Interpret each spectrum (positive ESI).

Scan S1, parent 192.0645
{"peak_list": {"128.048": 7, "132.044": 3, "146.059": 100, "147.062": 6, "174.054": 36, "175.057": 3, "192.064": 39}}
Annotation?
Ion formula C10H10NO3+; adduct and structure open. Class: Indoles and derivatives. RT 2.0 min.
Assigned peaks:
- 128.048: C9H6N+ (loss of CH2O2 + H2O)
- 146.059: C9H8NO+ (loss of CH2O2)
- 174.054: C10H8NO2+ (loss of H2O)
- 192.064: precursor

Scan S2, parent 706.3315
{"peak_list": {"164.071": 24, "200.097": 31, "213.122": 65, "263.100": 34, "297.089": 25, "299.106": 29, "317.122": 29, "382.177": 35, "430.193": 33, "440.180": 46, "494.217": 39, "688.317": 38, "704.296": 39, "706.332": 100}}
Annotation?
No confident match or formula. RT 1.9 min.

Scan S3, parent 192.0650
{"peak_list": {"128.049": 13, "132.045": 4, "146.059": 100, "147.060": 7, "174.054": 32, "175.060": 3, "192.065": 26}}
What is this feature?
Ion formula C10H10NO3+; adduct and structure open. Class: Indoles and derivatives. RT 1.9 min.
Assigned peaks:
- 128.049: C9H6N+ (loss of CH2O2 + H2O)
- 146.059: C9H8NO+ (loss of CH2O2)
- 174.054: C10H8NO2+ (loss of H2O)
- 192.065: precursor

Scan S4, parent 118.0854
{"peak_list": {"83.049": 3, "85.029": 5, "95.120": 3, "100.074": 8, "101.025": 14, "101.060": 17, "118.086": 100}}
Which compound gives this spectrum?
Ion formula C5H12NO2+; adduct and structure open. RT 0.4 min.
Assigned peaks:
- 83.049: C5H7O+ (loss of H2O + NH3)
- 100.074: C5H10NO+ (loss of H2O)
- 101.060: C5H9O2+ (loss of NH3)
- 118.086: precursor

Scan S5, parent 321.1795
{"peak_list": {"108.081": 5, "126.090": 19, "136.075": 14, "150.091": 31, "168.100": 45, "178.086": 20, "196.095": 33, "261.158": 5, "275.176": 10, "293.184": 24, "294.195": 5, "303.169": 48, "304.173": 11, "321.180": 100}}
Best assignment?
Ion C17H25N2O4+, likely [M+H]+ of C17H24N2O4; structure open. RT 3.4 min.
Assigned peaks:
- 108.081: C7H10N+
- 126.090: C7H12NO+ (loss of C10H13NO3)
- 136.075: C8H10NO+ (loss of C9H15NO3)
- 150.091: C9H12NO+ (loss of C8H13NO3)
- 168.100: C9H14NO2+ (loss of C8H11NO2)
- 178.086: C10H12NO2+ (loss of C7H13NO2)
- 196.095: C10H14NO3+ (loss of C7H11NO)
- 261.158: C15H21N2O2+ (loss of C2H4O2)
- 293.184: C16H25N2O3+ (loss of CO)
- 303.169: C17H23N2O3+ (loss of H2O)
- 321.180: precursor

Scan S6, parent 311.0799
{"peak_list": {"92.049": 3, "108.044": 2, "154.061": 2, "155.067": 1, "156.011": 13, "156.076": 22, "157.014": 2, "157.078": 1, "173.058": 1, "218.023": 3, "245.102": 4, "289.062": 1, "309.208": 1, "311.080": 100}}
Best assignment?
Neutral formula C12H14N4O4S ([M+H]+); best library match Sulfadimethoxine, SMILES COc1cc(NS(=O)(=O)c2ccc(N)cc2)nc(OC)n1. Could also be Sulfadoxine (COc1ncnc(NS(=O)(=O)c2ccc(N)cc2)c1OC). Compound class: Benzenoids > Benzene and substituted derivatives. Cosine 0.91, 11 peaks. RT 3.2 min.
Assigned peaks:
- 92.049: C6H6N+
- 108.044: C6H6NO+
- 154.061: C6H8N3O2+ (loss of C6H7NO2S)
- 156.011: C6H6NO2S+ (loss of C6H9N3O2)
- 156.076: C6H10N3O2+ (loss of C6H5NO2S)
- 218.023: C6H8N3O4S+ (loss of C6H7N)
- 245.102: C12H13N4O2+ (loss of H2O2S)
- 311.080: precursor

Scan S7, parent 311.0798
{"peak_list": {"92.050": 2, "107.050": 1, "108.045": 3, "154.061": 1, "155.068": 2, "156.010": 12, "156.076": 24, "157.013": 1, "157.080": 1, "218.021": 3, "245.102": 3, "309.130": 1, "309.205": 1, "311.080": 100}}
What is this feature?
Neutral formula C12H14N4O4S ([M+H]+); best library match Sulfadimethoxine, SMILES COc1cc(NS(=O)(=O)c2ccc(N)cc2)nc(OC)n1. Ambiguous: Sulfadoxine (COc1ncnc(NS(=O)(=O)c2ccc(N)cc2)c1OC) fits too. Compound class: Benzene and substituted derivatives. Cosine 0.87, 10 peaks. RT 3.3 min.
Assigned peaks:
- 92.050: C6H6N+
- 154.061: C6H8N3O2+ (loss of C6H7NO2S)
- 156.010: C6H6NO2S+ (loss of C6H9N3O2)
- 156.076: C6H10N3O2+ (loss of C6H5NO2S)
- 218.021: C6H8N3O4S+ (loss of C6H7N)
- 245.102: C12H13N4O2+ (loss of H2O2S)
- 311.080: precursor

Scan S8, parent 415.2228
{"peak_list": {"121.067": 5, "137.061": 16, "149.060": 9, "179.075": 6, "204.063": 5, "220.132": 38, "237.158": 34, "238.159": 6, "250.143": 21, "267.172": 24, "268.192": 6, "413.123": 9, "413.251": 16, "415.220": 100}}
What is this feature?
Not annotated. RT 3.1 min.

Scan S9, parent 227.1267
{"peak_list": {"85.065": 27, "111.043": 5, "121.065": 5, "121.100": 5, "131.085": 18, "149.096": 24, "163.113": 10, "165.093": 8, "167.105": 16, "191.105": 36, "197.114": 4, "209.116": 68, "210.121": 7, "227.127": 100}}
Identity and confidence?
Level 3: C12H18O4 | [M+H]+ | 12-hydroxyjasmonic acid or isomer | O=C(O)CC1CCC(=O)C1CC=CCCO. (Lipids and lipid-like molecules > Fatty Acyls). RT 2.1 min.
Assigned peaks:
- 85.065: C5H9O+ (loss of C7H10O3)
- 131.085: C10H11+ (loss of C2H8O4)
- 149.096: C10H13O+ (loss of C2H6O3)
- 167.105: C10H15O2+ (loss of C2H4O2)
- 191.105: C12H15O2+ (loss of 2 H2O)
- 209.116: C12H17O3+ (loss of H2O)
- 227.127: precursor

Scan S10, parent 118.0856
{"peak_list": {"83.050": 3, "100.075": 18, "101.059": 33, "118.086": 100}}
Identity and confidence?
Ion formula C5H12NO2+; adduct and structure open. RT 0.3 min.
Assigned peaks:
- 83.050: C5H7O+ (loss of H2O + NH3)
- 100.075: C5H10NO+ (loss of H2O)
- 101.059: C5H9O2+ (loss of NH3)
- 118.086: precursor

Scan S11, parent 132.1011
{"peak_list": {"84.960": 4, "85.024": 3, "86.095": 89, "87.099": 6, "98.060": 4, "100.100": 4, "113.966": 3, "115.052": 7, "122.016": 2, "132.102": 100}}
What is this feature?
Ion C6H14NO2+, likely [M+H]+ of C6H13NO2; structure open. Class: Carboxylic acids and derivatives. RT 0.5 min.
Chance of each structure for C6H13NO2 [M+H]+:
- Leucine, CC(C)CC(N)C(=O)O 30%
- Isoleucine, CCC(C)C(N)C(=O)O 7%
- none of these 63%
Assigned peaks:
- 86.095: C5H12N+ (loss of CH2O2)
- 98.060: C5H8NO+ (loss of CH6O)
- 132.102: precursor

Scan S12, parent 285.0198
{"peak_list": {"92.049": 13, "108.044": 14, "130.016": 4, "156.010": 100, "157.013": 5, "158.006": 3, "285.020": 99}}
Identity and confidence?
Sulfachloropyridazine, Nc1ccc(S(=O)(=O)Nc2ccc(Cl)nn2)cc1; C10H9ClN4O2S, [M+H]+. No standard was run. Class: Benzene and substituted derivatives. RT 2.4 min.
Chance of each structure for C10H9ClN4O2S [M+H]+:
- Sulfachloropyridazine, Nc1ccc(S(=O)(=O)Nc2ccc(Cl)nn2)cc1 91%
- Sulfaclozine, Nc1ccc(S(=O)(=O)Nc2cncc(Cl)n2)cc1 4%
- none of these 5%
Assigned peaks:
- 92.049: C6H6N+ (*c1ccc(N)cc1)
- 108.044: C6H6NO+ (loss of C4H4ClN3OS)
- 156.010: C6H6NO2S+ (*S(=O)(=O)c1ccc(N)cc1)
- 285.020: precursor

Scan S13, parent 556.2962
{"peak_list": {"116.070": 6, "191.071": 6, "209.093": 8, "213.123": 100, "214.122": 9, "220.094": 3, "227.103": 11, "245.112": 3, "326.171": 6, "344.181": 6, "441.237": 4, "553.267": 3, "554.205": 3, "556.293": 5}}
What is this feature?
Ion C25H42N5O9+, likely [M+H]+ of C25H41N5O9; structure open. RT 1.7 min.
Chance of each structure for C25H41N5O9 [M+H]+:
- CC(=O)NC(C(=O)NC(C(=O)NC(C(=O)N1CCCC1C(=O)N1CCCC1C(=O)O)C(C)C)C(C)O)C(C)O (in silico) 21%
- none of these 79%
Assigned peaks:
- 116.070: C5H10NO2+
- 213.123: C10H17N2O3+
- 214.122: C14H16NO+
- 227.103: C10H15N2O4+
- 556.293: precursor

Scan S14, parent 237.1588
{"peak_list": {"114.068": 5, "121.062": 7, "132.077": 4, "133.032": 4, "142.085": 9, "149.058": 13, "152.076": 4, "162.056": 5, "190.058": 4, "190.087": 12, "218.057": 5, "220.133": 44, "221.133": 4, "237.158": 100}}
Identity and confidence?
Ion formula C13H21N2O2+; adduct and structure open. RT 1.3 min.
Assigned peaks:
- 142.085: C7H12NO2+ (loss of C6H9N)
- 149.058: C9H9O2+ (loss of C4H12N2)
- 220.133: C13H18NO2+ (loss of NH3)
- 237.158: precursor

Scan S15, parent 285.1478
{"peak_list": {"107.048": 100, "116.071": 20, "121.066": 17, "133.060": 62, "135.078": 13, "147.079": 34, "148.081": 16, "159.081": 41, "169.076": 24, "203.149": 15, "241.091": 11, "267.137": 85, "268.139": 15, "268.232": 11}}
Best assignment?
Ion formula C18H21O3+; adduct and structure open. RT 3.4 min.
Chance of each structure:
- Enterodiol, OCC(Cc1cccc(O)c1)C(CO)Cc1cccc(O)c1 as [M+H-H2O]+ 30%
- Oc1cccc(CC2COCC2Cc2cccc(O)c2)c1 as [M+H]+ 10%
- none of these 60%
Assigned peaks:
- 107.048: C7H7O+ (loss of C11H14O2)
- 147.079: C10H11O+ (loss of C8H10O2)
- 159.081: C11H11O+ (loss of C7H10O2)
- 267.137: C18H19O2+ (loss of H2O)

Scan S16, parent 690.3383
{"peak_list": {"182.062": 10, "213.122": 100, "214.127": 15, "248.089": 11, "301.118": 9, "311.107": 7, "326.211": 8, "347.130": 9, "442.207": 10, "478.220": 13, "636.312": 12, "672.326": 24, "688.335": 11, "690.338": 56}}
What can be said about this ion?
Best formula C37H42F3N7O3 as [M+H]+; not identified further. RT 2.1 min.
Assigned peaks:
- 182.062: C6H10F2NO3+
- 213.122: C10H17N2O3+
- 636.312: C35H41F3N5O3+ (loss of C2H2N2)
- 672.326: C37H41F3N7O2+ (loss of H2O)

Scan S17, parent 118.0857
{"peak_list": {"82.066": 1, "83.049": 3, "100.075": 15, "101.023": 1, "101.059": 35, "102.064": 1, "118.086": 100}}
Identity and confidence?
Ion formula C5H12NO2+; adduct and structure open. RT 0.3 min.
Assigned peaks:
- 83.049: C5H7O+ (loss of H2O + NH3)
- 100.075: C5H10NO+ (loss of H2O)
- 101.059: C5H9O2+ (loss of NH3)
- 118.086: precursor

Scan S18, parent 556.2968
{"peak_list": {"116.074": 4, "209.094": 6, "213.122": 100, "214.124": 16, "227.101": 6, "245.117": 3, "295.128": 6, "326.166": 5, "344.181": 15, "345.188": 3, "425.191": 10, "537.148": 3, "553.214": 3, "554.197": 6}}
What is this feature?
Ion C25H42N5O9+, likely [M+H]+ of C25H41N5O9; structure open. RT 2.3 min.
Chance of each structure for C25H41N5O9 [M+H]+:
- CC(=O)NC(C(=O)NC(C(=O)NC(C(=O)N1CCCC1C(=O)N1CCCC1C(=O)O)C(C)C)C(C)O)C(C)O (in silico) 21%
- none of these 79%
Assigned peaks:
- 213.122: C10H17N2O3+
- 227.101: C10H15N2O4+
- 295.128: C14H19N2O5+
- 326.166: C10H24N5O7+
- 344.181: C15H26N3O6+
- 425.191: C20H29N2O8+ (loss of C5H13N3O)

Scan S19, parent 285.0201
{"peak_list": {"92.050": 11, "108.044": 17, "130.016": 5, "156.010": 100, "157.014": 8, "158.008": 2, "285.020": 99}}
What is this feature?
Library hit: Sulfachloropyridazine; C10H9ClN4O2S; [M+H]+; S(=O)(=O)(Nc1ccc(Cl)nn1)c1ccc(N)cc1. The isomer Sulfaclozine (Nc1ccc(S(=O)(=O)Nc2cncc(Cl)n2)cc1) fits about as well. Belongs to Benzenoids > Benzene and substituted derivatives. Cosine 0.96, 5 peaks. RT 2.3 min.
Assigned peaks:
- 92.050: C6H6N+ (loss of C4H4ClN3O2S)
- 108.044: C6H6NO+ (loss of C4H4ClN3OS)
- 130.016: C4H5ClN3+ (loss of C6H5NO2S)
- 156.010: C6H6NO2S+ (loss of C4H4ClN3)
- 285.020: precursor

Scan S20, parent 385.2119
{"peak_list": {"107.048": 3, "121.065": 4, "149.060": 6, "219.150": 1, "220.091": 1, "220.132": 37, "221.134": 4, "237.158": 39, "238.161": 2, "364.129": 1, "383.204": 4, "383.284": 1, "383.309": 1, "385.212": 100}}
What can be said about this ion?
Ion formula C22H29N2O4+; adduct and structure open. RT 3.0 min.
Assigned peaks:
- 107.048: C7H7O+
- 121.065: C8H9O+
- 220.132: C13H18NO2+ (loss of C9H11NO2)
- 237.158: C13H21N2O2+ (loss of C9H8O2)
- 385.212: precursor

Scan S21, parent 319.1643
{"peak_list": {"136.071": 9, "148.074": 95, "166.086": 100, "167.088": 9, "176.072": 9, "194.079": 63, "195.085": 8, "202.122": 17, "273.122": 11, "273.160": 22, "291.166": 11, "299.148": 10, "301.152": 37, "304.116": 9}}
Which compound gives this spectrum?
Unknown. RT 3.2 min.

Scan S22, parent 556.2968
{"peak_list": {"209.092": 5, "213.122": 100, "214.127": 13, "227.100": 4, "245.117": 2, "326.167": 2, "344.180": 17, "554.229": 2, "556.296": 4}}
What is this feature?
Ion C25H42N5O9+, likely [M+H]+ of C25H41N5O9; structure open. RT 1.7 min.
Chance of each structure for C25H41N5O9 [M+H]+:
- CC(=O)NC(C(=O)NC(C(=O)NC(C(=O)N1CCCC1C(=O)N1CCCC1C(=O)O)C(C)C)C(C)O)C(C)O (in silico) 21%
- none of these 79%
Assigned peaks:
- 209.092: C10H13N2O3+
- 213.122: C10H17N2O3+
- 344.180: C15H26N3O6+
- 556.296: precursor

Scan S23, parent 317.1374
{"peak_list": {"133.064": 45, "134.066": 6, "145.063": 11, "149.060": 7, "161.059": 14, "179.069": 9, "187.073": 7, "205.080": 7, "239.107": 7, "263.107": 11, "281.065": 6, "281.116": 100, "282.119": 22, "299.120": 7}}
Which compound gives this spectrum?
Ion C18H21O5+, likely [M+H]+ of C18H20O5; structure open. RT 2.8 min.
Assigned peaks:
- 133.064: C9H9O+ (loss of C9H12O4)
- 145.063: C10H9O+ (loss of C8H12O4)
- 149.060: C9H9O2+ (loss of C9H12O3)
- 161.059: C10H9O2+ (loss of C8H12O3)
- 179.069: C10H11O3+ (loss of C8H10O2)
- 239.107: C16H15O2+ (loss of C2H6O3)
- 281.116: C18H17O3+ (loss of 2 H2O)

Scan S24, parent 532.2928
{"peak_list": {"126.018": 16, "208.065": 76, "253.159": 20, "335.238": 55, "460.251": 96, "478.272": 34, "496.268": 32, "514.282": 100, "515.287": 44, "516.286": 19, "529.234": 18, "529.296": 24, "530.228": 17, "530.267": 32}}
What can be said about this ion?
Ion formula C26H46NO8S+; adduct and structure open. Class: Steroids and steroid derivatives. RT 2.6 min.
Chance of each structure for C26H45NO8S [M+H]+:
- CC(CCC(=O)NCCS(=O)(=O)O)C1CCC2C3C(O)CC4C(O)C(O)CCC4(C)C3CC(O)C12C 12%
- CCC12CCC(O)CC1C(O)C(O)C1C3CCC(C(C)CCC(=O)NCCS(=O)(=O)O)C3C(O)CC12 6%
- CC(CC(O)C(=O)NCCS(=O)(=O)O)C1CCC2C3C(O)CC4CC(O)CCC4(C)C3CC(O)C12C 6%
- CC(CCC(=O)NCCS(=O)(=O)O)C1CCC2C3C(O)C(O)C4CC(O)CCC4(C)C3CC(O)C12C (in silico) 3%
- none of these 73%
Assigned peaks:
- 126.018: C5H4NO3+
- 253.159: C18H21O+
- 335.238: C21H35OS+ (loss of C5H11NO7)
- 460.251: C26H38NO4S+ (loss of H8O4)
- 496.268: C26H42NO6S+ (loss of 2 H2O)
- 514.282: C26H44NO7S+ (loss of H2O)

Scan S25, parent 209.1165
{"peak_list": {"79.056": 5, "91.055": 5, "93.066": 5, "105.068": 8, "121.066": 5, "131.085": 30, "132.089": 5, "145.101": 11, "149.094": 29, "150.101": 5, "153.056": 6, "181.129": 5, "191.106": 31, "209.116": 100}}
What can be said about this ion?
Ion formula C12H17O3+; adduct and structure open. RT 2.1 min.
Assigned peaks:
- 131.085: C10H11+ (loss of C2H6O3)
- 145.101: C11H13+ (loss of CH2O2 + H2O)
- 149.094: C10H13O+ (loss of C2H4O2)
- 191.106: C12H15O2+ (loss of H2O)
- 209.116: precursor

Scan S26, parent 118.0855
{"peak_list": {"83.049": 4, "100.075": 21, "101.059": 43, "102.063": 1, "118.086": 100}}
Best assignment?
Ion formula C5H12NO2+; adduct and structure open. RT 0.3 min.
Assigned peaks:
- 83.049: C5H7O+ (loss of H2O + NH3)
- 100.075: C5H10NO+ (loss of H2O)
- 101.059: C5H9O2+ (loss of NH3)
- 118.086: precursor

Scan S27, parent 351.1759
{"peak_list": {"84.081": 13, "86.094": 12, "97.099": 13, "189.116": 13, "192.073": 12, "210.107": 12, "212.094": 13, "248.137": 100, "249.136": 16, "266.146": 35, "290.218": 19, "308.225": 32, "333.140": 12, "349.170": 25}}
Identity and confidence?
Unknown. RT 2.3 min.

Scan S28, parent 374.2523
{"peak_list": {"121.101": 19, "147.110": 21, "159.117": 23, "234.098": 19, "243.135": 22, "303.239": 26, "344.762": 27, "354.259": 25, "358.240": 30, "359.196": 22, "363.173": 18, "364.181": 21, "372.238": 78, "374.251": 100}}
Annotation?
No confident match or formula. RT 3.3 min.

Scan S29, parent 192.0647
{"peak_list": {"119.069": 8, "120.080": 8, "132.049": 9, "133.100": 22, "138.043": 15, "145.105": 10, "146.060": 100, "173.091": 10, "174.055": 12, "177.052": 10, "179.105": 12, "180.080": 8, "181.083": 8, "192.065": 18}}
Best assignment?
Ion C10H10NO3+, likely [M+H]+ of C10H9NO3; structure open. RT 2.1 min.
Chance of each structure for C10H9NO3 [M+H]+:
- (2-oxo-2,3-dihydro-1H-indol-3-yl)acetic acid, O=C(O)CC1C(O)=Nc2ccccc21 34%
- none of these 66%
Assigned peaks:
- 120.080: C8H10N+ (loss of C2O3)
- 146.060: C9H8NO+ (loss of CH2O2)
- 174.055: C10H8NO2+ (loss of H2O)
- 192.065: precursor

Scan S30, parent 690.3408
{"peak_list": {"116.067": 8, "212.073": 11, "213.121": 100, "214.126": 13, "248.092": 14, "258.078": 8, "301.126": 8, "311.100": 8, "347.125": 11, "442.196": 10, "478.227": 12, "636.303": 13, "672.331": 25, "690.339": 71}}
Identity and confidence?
C33H46F2N7O7+ fits the precursor and fragments; [M+H]+ of C33H45F2N7O7. Structure not assigned. RT 2.7 min.
Assigned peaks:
- 672.331: C33H44F2N7O6+ (loss of H2O)
- 690.339: precursor

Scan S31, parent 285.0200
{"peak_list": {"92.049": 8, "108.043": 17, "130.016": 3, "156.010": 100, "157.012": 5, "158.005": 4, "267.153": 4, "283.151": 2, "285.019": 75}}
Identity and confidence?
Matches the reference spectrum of Sulfachloropyridazine. Formula C10H9ClN4O2S, ion [M+H]+, structure c1cc(S(=O)(=O)Nc2ccc(Cl)nn2)ccc1N. The spectrum does not separate it from Sulfaclozine (Nc1ccc(S(=O)(=O)Nc2cncc(Cl)n2)cc1). Compound class: Benzene and substituted derivatives. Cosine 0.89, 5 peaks. RT 2.3 min.
Assigned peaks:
- 92.049: C6H6N+ (loss of C4H4ClN3O2S)
- 130.016: C4H5ClN3+ (loss of C6H5NO2S)
- 156.010: C6H6NO2S+ (loss of C4H4ClN3)
- 285.019: precursor

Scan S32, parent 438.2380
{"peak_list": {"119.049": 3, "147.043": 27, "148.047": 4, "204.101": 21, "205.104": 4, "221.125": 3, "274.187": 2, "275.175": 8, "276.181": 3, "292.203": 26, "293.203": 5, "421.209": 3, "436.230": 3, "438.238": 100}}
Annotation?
Ion formula C25H32N3O4+; adduct and structure open. RT 2.5 min.
Assigned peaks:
- 119.049: C8H7O+
- 147.043: C9H7O2+
- 204.101: C12H14NO2+
- 275.175: C16H23N2O2+ (loss of C9H9NO2)
- 292.203: C18H28O3+•
- 421.209: C25H29N2O4+ (loss of NH3)
- 438.238: precursor

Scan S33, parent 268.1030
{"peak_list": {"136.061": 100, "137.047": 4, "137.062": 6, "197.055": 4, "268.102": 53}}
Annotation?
Adenosine, Nc1ncnc2c1ncn2C1OC(CO)C(O)C1O; C10H13N5O4, [M+H]+. No standard was run. Class: Purine nucleosides. RT 0.3 min.
Chance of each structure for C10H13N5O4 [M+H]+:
- Adenosine, Nc1ncnc2c1ncn2C1OC(CO)C(O)C1O 92%
- none of these 8%
Assigned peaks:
- 136.061: C5H6N5+ protonated adenine
- 268.102: precursor

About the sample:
Species: Mus musculus
MS platform: maXis
Preparation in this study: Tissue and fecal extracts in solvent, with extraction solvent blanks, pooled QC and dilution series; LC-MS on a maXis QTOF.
Material: feces
Treatment: Streptococcus with saline
Project: CalTech murine model autism study
MassIVE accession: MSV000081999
